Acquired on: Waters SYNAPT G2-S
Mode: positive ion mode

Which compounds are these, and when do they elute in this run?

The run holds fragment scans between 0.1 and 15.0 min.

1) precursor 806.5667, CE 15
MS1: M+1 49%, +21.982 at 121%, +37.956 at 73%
{"MZ": [806.5672, 750.5184, 749.5076, 626.5175, 625.5133, 622.4838, 603.5328, 185.0766, 184.0736, 146.9815, 124.9997, 86.0966], "i": [23, 2, 10, 5, 13, 2, 3, 4, 100, 4, 5, 7], "label": ["C46H81NO8P+ precursor", "", "C43H74O8P+ loss of C3H7N", "", "", "", "", "", "C5H15NO4P+", "", "C2H6O4P+", "C5H12N+"]}
2) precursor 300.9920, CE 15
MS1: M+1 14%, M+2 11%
{"MZ": [300.9920, 269.0192, 268.0116, 267.0047, 225.0458, 224.0399, 167.9888, 167.9739, 166.9842, 165.9781, 138.9676, 135.0137, 123.0138, 122.0059, 108.0032, 102.0341], "i": [78, 3, 4, 4, 2, 3, 2, 9, 24, 100, 6, 3, 2, 13, 10, 6], "label": ["C14H9N2S3+ precursor", "", "", "", "", "", "", "", "", "C7H4NS2+", "", "", "", "C6H4NS+", "C6H4S+•", "C7H4N+"]}
3) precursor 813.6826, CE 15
{"MZ": [813.6931, 813.6758, 185.0774, 184.0732, 125.0015, 86.0973], "i": [2, 8, 7, 100, 3, 9], "label": ["C47H94N2O6P+ precursor", "", "", "C5H15NO4P+", "", "C5H12N+"]}
4) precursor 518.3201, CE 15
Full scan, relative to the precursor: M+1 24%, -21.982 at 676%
{"MZ": [518.3201, 461.2523, 460.2505, 459.2473, 314.2769, 313.2731, 184.0737, 146.9819, 125.0001, 104.1074, 86.0967], "i": [17, 4, 21, 100, 3, 13, 20, 4, 2, 16, 4], "label": ["C24H50NNaO7P+ precursor", "", "", "C21H41NaO7P+ loss of C3H9N", "", "C19H37O3+", "", "C2H5NaO4P+", "", "C5H14NO+", ""]}
5) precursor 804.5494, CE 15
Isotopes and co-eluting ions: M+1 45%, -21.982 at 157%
{"MZ": [804.5499, 746.4812, 745.4741, 622.4882, 621.4839, 185.0771, 184.0737, 125.0001, 86.0968], "i": [17, 3, 6, 4, 9, 3, 100, 6, 7], "label": ["C46H79NO8P+ precursor", "", "", "", "", "", "C5H15NO4P+", "C2H6O4P+", "C5H12N+"]}
6) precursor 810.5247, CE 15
{"MZ": [800.2652, 791.0756, 777.2416, 767.8260, 751.4698, 713.1038, 668.4108, 614.3902, 602.7100, 560.8300, 529.9867, 489.3051, 443.5099, 410.7417, 184.0735, 146.9832, 124.9984, 86.0971], "i": [9, 5, 5, 5, 8, 6, 8, 6, 6, 6, 5, 6, 6, 6, 100, 5, 10, 8], "label": ["", "", "", "", "", "", "", "", "", "", "", "", "", "", "C5H15NO4P+", "", "", "C5H12N+"]}
7) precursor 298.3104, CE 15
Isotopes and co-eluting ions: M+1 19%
{"MZ": [298.3099, 116.1069, 102.0928, 100.0748], "i": [100, 1, 1, 1], "label": ["C19H40NO+ precursor", "C6H14NO+", "", "C5H10NO+"]}
8) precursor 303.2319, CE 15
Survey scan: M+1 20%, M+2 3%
{"MZ": [303.2324, 189.1640, 159.1154, 157.1041, 153.0746, 145.1016, 135.1173, 133.0983, 131.0855, 119.0855, 117.0712, 116.0622, 115.0538, 105.0695, 93.0685, 92.0581, 91.0536, 79.0544], "i": [24, 22, 24, 39, 24, 100, 16, 16, 65, 66, 28, 21, 29, 74, 16, 18, 35, 18], "label": ["C20H31O2+ precursor", "C14H21+", "", "", "", "C11H13+", "C10H15+", "", "C10H11+", "C9H11+", "C9H9+", "C9H8+•", "C9H7+", "C8H9+", "", "", "C7H7+", "C6H7+"]}
9) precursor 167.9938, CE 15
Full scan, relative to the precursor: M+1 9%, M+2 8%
{"MZ": [167.9936, 164.1553, 137.0107, 136.0210, 135.0140, 134.0071, 124.8290, 124.0216, 115.0932, 110.0186, 109.0112, 108.0027, 92.0493, 91.0630, 83.9250, 80.0497, 77.0387, 70.9079], "i": [89, 13, 4, 48, 100, 7, 5, 24, 5, 7, 27, 9, 6, 4, 7, 8, 8, 6], "label": ["C7H6NS2+ precursor", "", "", "C7H6NS+ loss of S", "C7H5NS+•", "C7H4NS+ loss of H2S", "", "C6H6NS+ loss of CS", "", "", "C6H5S+ loss of CHNS", "", "C6H6N+ loss of CS2", "", "", "", "C6H5+ loss of CHNS2", ""]}

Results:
1 (806.5667): Ion C46H81NO8P+, likely [M+H]+ of C46H80NO8P; structure open. Likely class: Glycerophospholipids. RT 801 s.
2 (300.9920): Ion C14H9N2S3+, likely [M+H]+ of C14H8N2S3; structure open. RT 547 s.
Candidates for C14H8N2S3 [M+H]+, with the chance of each: 2-(1,3-benzothiazol-2-ylsulfanyl)-1,3-benzothiazole, c1ccc2sc(Sc3nc4ccccc4s3)nc2c1 (35%); 1-isothiocyanato-4-(4-isothiocyanatophenyl)sulfanylbenzene, S=C=Nc1ccc(Sc2ccc(N=C=S)cc2)cc1 (6%); other (59%)
3 (813.6826): [M+H]+ of SM 42:2;O2, C47H93N2O6P. RT 465 s.
4 (518.3201): [M+Na]+ of LPC 16:0, C24H50NO7P. RT 535 s.
5 (804.5494): [M+H]+ of PC 38:7, C46H78NO8P. RT 807 s.
6 (810.5247): Composition C44H77NO10P+; not identified further. Likely class: Glycerophospholipids. RT 696 s.
7 (298.3104): Composition C19H40NO+; not identified further. RT 648 s.
Candidates for C19H39NO [M+H]+, with the chance of each: N,N-dimethylheptadecanamide, CCCCCCCCCCCCCCCCC(=O)N(C)C (7%); N-ethylheptadecanamide, CCCCCCCCCCCCCCCCC(=O)NCC (5%); other (88%)
8 (303.2319): Composition C20H31O2+; not identified further. RT 533 s.
Candidates for C20H32O3 [M+H-H2O]+, with the chance of each: 5,6-Dihydroxy-8Z,11Z,14Z-eicosatrienoic acid, 1,5-lactone, CCCCCC=CCC=CCC=CCC(O)C1CCCC(=O)O1 (8%); other (92%)
9 (167.9938): C7H5NS2, [M+H]+: 2-Mercaptobenzothiazole or an isomer (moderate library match). [nH]1c(=S)sc2ccccc12. Compound class: Organoheterocyclic compounds > Benzothiazoles. RT 383 s.
